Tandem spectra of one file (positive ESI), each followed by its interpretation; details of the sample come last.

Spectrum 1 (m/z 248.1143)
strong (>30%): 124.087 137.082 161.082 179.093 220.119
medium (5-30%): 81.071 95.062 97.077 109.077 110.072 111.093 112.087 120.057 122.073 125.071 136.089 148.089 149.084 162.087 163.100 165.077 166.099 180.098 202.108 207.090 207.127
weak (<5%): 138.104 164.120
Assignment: Tentative composition C11H14N5O2+. Confidence 0.61. tR 437 s.
Assigned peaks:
- 109.077 C6H9N2+
- 110.072 C5H8N3+
- 112.087 C5H10N3+
- 120.057 C6H6N3+
- 124.087 C6H10N3+
- 125.071 C6H9N2O+
- 137.082 C6H9N4+
- 161.082 C8H9N4+
- 165.077 C7H9N4O+
- 179.093 C8H11N4O+
- 202.108 C10H12N5+
- 220.119 C10H14N5O+

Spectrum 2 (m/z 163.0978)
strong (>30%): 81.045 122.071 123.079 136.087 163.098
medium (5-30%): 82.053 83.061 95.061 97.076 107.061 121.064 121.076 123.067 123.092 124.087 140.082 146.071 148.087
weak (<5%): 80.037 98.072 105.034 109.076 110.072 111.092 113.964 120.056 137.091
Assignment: The ion is C8H11N4+. Confidence 1.00. tR 438 s.
Assigned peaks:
- 81.045 C4H5N2+
- 83.061 C4H7N2+
- 95.061 C5H7N2+
- 97.076 C5H9N2+
- 98.072 C4H8N3+
- 107.061 C6H7N2+
- 109.076 C6H9N2+
- 120.056 C6H6N3+
- 121.076 C7H9N2+
- 122.071 C6H8N3+
- 123.067 C5H7N4+
- 123.079 C6H9N3+•
- 123.092 C7H11N2+
- 124.087 C6H10N3+
- 136.087 C7H10N3+
- 146.071 C8H8N3+
- 163.098 C8H11N4+ (precursor)

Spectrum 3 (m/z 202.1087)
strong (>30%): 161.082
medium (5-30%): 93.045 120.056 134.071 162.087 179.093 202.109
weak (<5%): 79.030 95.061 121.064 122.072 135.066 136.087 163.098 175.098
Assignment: The ion is C10H12N5+. Confidence 0.99. tR 440 s.
Assigned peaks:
- 79.030 C4H3N2+
- 93.045 C5H5N2+
- 120.056 C6H6N3+
- 122.072 C6H8N3+
- 134.071 C7H8N3+
- 135.066 C6H7N4+
- 161.082 C8H9N4+
- 163.098 C8H11N4+
- 202.109 C10H12N5+ (precursor)

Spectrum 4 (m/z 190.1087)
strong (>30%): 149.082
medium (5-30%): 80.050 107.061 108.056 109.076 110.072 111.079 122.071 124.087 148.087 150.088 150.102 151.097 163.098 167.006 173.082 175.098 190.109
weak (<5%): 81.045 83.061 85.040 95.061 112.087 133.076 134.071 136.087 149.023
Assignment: The ion is C9H12N5+. Confidence 0.97. tR 441 s.
Assigned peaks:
- 80.050 C5H6N+
- 83.061 C4H7N2+
- 107.061 C6H7N2+
- 108.056 C5H6N3+
- 109.076 C6H9N2+
- 110.072 C5H8N3+
- 112.087 C5H10N3+
- 122.071 C6H8N3+
- 124.087 C6H10N3+
- 134.071 C7H8N3+
- 136.087 C7H10N3+
- 148.087 C8H10N3+
- 149.082 C7H9N4+
- 150.102 C8H12N3+
- 151.097 C7H11N4+
- 163.098 C8H11N4+
- 173.082 C9H9N4+
- 190.109 C9H12N5+ (precursor)

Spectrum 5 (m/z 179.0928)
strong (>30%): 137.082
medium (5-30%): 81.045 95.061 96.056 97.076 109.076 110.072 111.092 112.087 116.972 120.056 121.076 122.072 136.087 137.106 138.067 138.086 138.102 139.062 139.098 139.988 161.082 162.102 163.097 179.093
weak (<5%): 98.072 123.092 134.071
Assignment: The ion is C8H11N4O+. Confidence 0.96. tR 441 s.
Assigned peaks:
- 81.045 C4H5N2+
- 95.061 C5H7N2+
- 96.056 C4H6N3+
- 97.076 C5H9N2+
- 98.072 C4H8N3+
- 109.076 C6H9N2+
- 110.072 C5H8N3+
- 111.092 C6H11N2+
- 112.087 C5H10N3+
- 120.056 C6H6N3+
- 121.076 C7H9N2+
- 122.072 C6H8N3+
- 123.092 C7H11N2+
- 134.071 C7H8N3+
- 136.087 C7H10N3+
- 137.082 C6H9N4+
- 138.067 C6H8N3O+
- 139.062 C5H7N4O+
- 161.082 C8H9N4+
- 179.093 C8H11N4O+ (precursor)

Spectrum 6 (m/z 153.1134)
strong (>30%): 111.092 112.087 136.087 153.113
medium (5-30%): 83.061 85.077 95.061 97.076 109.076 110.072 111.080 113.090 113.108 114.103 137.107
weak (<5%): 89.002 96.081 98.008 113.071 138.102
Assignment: The ion is C7H13N4+. Confidence 1.00. tR 441 s.
Assigned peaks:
- 83.061 C4H7N2+
- 85.077 C4H9N2+
- 95.061 C5H7N2+
- 97.076 C5H9N2+
- 109.076 C6H9N2+
- 110.072 C5H8N3+
- 111.092 C6H11N2+
- 112.087 C5H10N3+
- 113.108 C6H13N2+
- 114.103 C5H12N3+
- 136.087 C7H10N3+
- 153.113 C7H13N4+ (precursor)

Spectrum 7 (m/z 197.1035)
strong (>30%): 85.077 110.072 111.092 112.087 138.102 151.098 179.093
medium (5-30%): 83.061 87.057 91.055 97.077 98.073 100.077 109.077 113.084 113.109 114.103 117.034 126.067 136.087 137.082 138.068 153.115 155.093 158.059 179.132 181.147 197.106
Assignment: Ion C8H13N4O2+, likely [M+H]+ of C8H12N4O2; structure open. Confidence 0.84. tR 441 s.
Structure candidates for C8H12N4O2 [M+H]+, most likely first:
- 2-acetamido-3-(1H-imidazol-5-yl)propanamide, CC(=O)NC(Cc1cnc[nH]1)C(N)=O, p=9%
- N-acetyl-2-amino-3-(1H-imidazol-5-yl)propanamide, CC(=O)NC(=O)C(N)Cc1cnc[nH]1, p=6%
- CC(=N)NC(Cc1cnc[nH]1)C(=O)O (in silico), p=3%
- not listed, p=82%
Assigned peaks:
- 83.061 C4H7N2+
- 85.077 C4H9N2+
- 97.077 C5H9N2+
- 110.072 C5H8N3+
- 111.092 C6H11N2+
- 112.087 C5H10N3+
- 114.103 C5H12N3+
- 136.087 C7H10N3+
- 137.082 C6H9N4+
- 138.102 C7H12N3+
- 151.098 C7H11N4+
- 155.093 C6H11N4O+
- 179.093 C8H11N4O+
- 197.106 C8H13N4O2+ (precursor)

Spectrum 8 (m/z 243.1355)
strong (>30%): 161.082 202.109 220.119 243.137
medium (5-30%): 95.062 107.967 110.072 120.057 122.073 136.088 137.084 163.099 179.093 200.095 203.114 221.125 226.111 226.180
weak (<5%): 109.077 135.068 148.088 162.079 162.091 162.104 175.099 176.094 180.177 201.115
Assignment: The ion is C12H15N6+. Another ion of the same compound would help confirm this. Confidence 0.97. tR 442 s.
Assigned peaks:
- 110.072 C5H8N3+
- 161.082 C8H9N4+
- 163.099 C8H11N4+
- 202.109 C10H12N5+
- 243.137 C12H15N6+ (precursor)

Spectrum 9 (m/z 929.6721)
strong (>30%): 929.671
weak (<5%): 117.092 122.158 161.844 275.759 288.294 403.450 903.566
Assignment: Unassigned. tR 442 s.

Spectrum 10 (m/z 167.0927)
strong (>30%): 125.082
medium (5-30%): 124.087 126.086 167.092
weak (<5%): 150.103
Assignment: Ion C7H11N4O+, likely [M+H]+ of C7H10N4O; structure open. Likely class: Organonitrogen compounds. Confidence 0.95. tR 443 s.
Structure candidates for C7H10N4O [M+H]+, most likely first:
- CC(=O)Nc1nc(C)nc(C)n1 (in silico), p=6%
- CC(=O)Nc1nnc(C)c(C)n1 (in silico), p=5%
- N-[6-(methylamino)pyrimidin-4-yl]acetamide, CNc1cc(NC(C)=O)ncn1, p=4%
- not listed, p=85%
Assigned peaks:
- 124.087 C6H10N3+
- 125.082 C5H9N4+
- 167.092 C7H11N4O+ (precursor)

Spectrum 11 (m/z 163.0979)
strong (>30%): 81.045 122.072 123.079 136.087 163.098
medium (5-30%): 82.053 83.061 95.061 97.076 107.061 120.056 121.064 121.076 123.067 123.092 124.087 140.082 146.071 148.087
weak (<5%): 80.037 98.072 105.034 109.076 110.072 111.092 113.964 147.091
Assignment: The ion is C8H11N4+. Confidence 1.00. tR 444 s.
Assigned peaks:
- 81.045 C4H5N2+
- 83.061 C4H7N2+
- 95.061 C5H7N2+
- 97.076 C5H9N2+
- 98.072 C4H8N3+
- 107.061 C6H7N2+
- 109.076 C6H9N2+
- 110.072 C5H8N3+
- 120.056 C6H6N3+
- 121.076 C7H9N2+
- 122.072 C6H8N3+
- 123.067 C5H7N4+
- 123.079 C6H9N3+•
- 123.092 C7H11N2+
- 124.087 C6H10N3+
- 136.087 C7H10N3+
- 146.071 C8H8N3+
- 163.098 C8H11N4+ (precursor)

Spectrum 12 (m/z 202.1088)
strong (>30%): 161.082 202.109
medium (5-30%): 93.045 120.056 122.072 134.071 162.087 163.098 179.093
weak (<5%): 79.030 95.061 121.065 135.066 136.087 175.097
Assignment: The ion is C10H12N5+. Confidence 0.99. tR 446 s.
Assigned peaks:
- 79.030 C4H3N2+
- 93.045 C5H5N2+
- 95.061 C5H7N2+
- 120.056 C6H6N3+
- 122.072 C6H8N3+
- 134.071 C7H8N3+
- 135.066 C6H7N4+
- 161.082 C8H9N4+
- 163.098 C8H11N4+
- 175.097 C9H11N4+
- 202.109 C10H12N5+ (precursor)

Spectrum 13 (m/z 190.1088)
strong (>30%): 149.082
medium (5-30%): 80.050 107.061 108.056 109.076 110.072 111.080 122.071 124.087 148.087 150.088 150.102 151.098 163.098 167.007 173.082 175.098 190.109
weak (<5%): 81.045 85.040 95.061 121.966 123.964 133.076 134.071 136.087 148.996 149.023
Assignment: The ion is C9H12N5+. Confidence 0.97. tR 447 s.
Assigned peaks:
- 80.050 C5H6N+
- 107.061 C6H7N2+
- 108.056 C5H6N3+
- 109.076 C6H9N2+
- 110.072 C5H8N3+
- 122.071 C6H8N3+
- 124.087 C6H10N3+
- 133.076 C8H9N2+
- 134.071 C7H8N3+
- 148.087 C8H10N3+
- 149.082 C7H9N4+
- 150.102 C8H12N3+
- 151.098 C7H11N4+
- 163.098 C8H11N4+
- 173.082 C9H9N4+
- 190.109 C9H12N5+ (precursor)

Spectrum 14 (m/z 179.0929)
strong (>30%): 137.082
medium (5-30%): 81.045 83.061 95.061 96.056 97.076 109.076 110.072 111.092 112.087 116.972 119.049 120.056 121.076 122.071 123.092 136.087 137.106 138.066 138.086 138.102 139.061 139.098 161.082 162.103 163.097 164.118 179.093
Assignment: The ion is C8H11N4O+. Confidence 0.96. tR 447 s.
Assigned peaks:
- 81.045 C4H5N2+
- 83.061 C4H7N2+
- 95.061 C5H7N2+
- 96.056 C4H6N3+
- 97.076 C5H9N2+
- 109.076 C6H9N2+
- 110.072 C5H8N3+
- 111.092 C6H11N2+
- 112.087 C5H10N3+
- 120.056 C6H6N3+
- 121.076 C7H9N2+
- 122.071 C6H8N3+
- 123.092 C7H11N2+
- 136.087 C7H10N3+
- 137.082 C6H9N4+
- 138.066 C6H8N3O+
- 139.061 C5H7N4O+
- 161.082 C8H9N4+
- 179.093 C8H11N4O+ (precursor)

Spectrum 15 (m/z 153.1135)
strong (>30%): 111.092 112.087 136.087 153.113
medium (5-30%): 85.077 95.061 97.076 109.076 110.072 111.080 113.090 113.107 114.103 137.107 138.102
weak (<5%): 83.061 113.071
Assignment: The ion is C7H13N4+. Confidence 1.00. tR 447 s.
Assigned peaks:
- 83.061 C4H7N2+
- 85.077 C4H9N2+
- 95.061 C5H7N2+
- 97.076 C5H9N2+
- 109.076 C6H9N2+
- 110.072 C5H8N3+
- 111.092 C6H11N2+
- 112.087 C5H10N3+
- 113.107 C6H13N2+
- 114.103 C5H12N3+
- 136.087 C7H10N3+
- 153.113 C7H13N4+ (precursor)

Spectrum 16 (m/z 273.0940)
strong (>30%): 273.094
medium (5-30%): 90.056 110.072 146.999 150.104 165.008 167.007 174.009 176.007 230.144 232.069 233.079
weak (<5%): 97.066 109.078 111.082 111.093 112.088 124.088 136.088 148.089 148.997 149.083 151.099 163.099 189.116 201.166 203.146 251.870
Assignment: No confident match or formula. tR 448 s.

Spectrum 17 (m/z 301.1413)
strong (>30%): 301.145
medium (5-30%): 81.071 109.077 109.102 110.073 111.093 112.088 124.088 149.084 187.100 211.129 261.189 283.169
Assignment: Unknown. tR 448 s.

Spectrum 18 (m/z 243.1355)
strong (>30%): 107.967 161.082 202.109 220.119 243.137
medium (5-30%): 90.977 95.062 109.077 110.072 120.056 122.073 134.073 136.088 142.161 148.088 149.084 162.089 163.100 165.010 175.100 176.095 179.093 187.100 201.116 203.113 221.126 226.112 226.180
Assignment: The ion is C12H15N6+. Another ion of the same compound would help confirm this. Confidence 0.97. tR 449 s.
Assigned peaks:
- 109.077 C6H9N2+
- 110.072 C5H8N3+
- 120.056 C6H6N3+
- 136.088 C7H10N3+
- 161.082 C8H9N4+
- 202.109 C10H12N5+
- 243.137 C12H15N6+ (precursor)

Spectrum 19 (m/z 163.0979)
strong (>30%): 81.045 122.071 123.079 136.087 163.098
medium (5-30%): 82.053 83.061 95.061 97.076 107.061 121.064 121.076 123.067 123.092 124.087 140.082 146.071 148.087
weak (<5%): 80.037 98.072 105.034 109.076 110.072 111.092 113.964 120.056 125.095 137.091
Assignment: The ion is C8H11N4+. Confidence 1.00. tR 450 s.
Assigned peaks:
- 81.045 C4H5N2+
- 83.061 C4H7N2+
- 95.061 C5H7N2+
- 97.076 C5H9N2+
- 98.072 C4H8N3+
- 107.061 C6H7N2+
- 109.076 C6H9N2+
- 110.072 C5H8N3+
- 120.056 C6H6N3+
- 121.076 C7H9N2+
- 122.071 C6H8N3+
- 123.067 C5H7N4+
- 123.079 C6H9N3+•
- 123.092 C7H11N2+
- 124.087 C6H10N3+
- 136.087 C7H10N3+
- 146.071 C8H8N3+
- 163.098 C8H11N4+ (precursor)

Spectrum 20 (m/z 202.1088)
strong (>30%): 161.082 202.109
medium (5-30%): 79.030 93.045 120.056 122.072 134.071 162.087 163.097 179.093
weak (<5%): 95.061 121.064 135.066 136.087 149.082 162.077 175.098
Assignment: The ion is C10H12N5+. Confidence 0.99. May be an in-source fragment of scan 18. tR 452 s.
Assigned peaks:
- 79.030 C4H3N2+
- 93.045 C5H5N2+
- 120.056 C6H6N3+
- 122.072 C6H8N3+
- 134.071 C7H8N3+
- 135.066 C6H7N4+
- 136.087 C7H10N3+
- 161.082 C8H9N4+
- 163.097 C8H11N4+
- 175.098 C9H11N4+
- 202.109 C10H12N5+ (precursor)

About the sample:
Species: Homo sapiens
Instrument: Q Exactive
Preparation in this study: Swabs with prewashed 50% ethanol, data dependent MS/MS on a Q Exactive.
This injection: material: skin or object surface swab; extract: 50% ethanol swab
Title: MS Group 4 Person 4.1 through 4.4
